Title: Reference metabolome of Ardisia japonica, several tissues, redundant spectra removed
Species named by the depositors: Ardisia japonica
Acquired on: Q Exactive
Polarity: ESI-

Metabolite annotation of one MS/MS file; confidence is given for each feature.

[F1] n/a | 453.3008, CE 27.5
Dominant [over 60%]: [453.301 [precursor]]
Minor [5 to 25%]: [409.311 [C28H41O2- (CO2 lost)]]
Trace [up to 5%]: [383.295 [C26H39O2- (C3H2O2 lost)] / 411.291 [C27H39O3- (C2H2O lost)] / 149.061 [C9H9O2-] / 122.037 [C7H6O2-•] / 136.053 [C8H8O2-•] / 135.045 [C8H7O2-] / 55.019 [C3H3O-] / 369.280 [C25H37O2- (C4H4O2 lost)]]
Assignment: Ion formula C29H41O4-; adduct and structure open. Class: Phenols.

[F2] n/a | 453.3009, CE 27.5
Dominant [over 60%]: [453.301 [precursor]]
Minor [5 to 25%]: [149.061 [C9H9O2-] / 136.053 [C8H8O2-•] / 409.310 [C28H41O2- (CO2 lost)]]
Trace [up to 5%]: [137.061 [C8H9O2-] / 301.217 [C20H29O2- (C9H12O2 lost)] / 163.077 [C10H11O2-] / 105.071 [C8H9-] / 55.019 [C3H3O-] / 150.067]
Assignment: Ion formula C29H41O4-; adduct and structure open.

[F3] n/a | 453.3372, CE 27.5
Dominant [over 60%]: [453.337 [precursor]]
Minor [5 to 25%]: [289.217 [C19H29O2- (C11H16O lost)] / 317.212 [C20H29O3- (C10H16 lost)] / 203.071 [C12H11O3-] / 122.037 [C7H6O2-•]]
Trace [up to 5%]: [189.092 [C12H13O2-] / 188.047 [C11H8O3-•] / 355.264 [C24H35O2- (C6H10O lost)] / 175.076 [C11H11O2-] / 318.216]
Assignment: Ion C30H45O3-, likely [M-H]- of C30H46O3; structure open.
Structure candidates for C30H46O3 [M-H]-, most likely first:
  CCCCCCC(C)(C)c1cc(O)c2c(c1)OC(C)(C)C1CC=C(C(=O)CC(C)(C)C)CC21, p=20%
  CCCCCCC(C)(C)c1cc(O)c2c(c1)OC(C)(C)C1CC=C(C(=O)CCCCC)CC21, p=10%
  CCCCCCC(C)(C)c1cc(OC(=O)C(C)(C)C)c2c(c1)OC(C)(C)C1CC=C(C)CC21, p=5%
  something else, p=65%
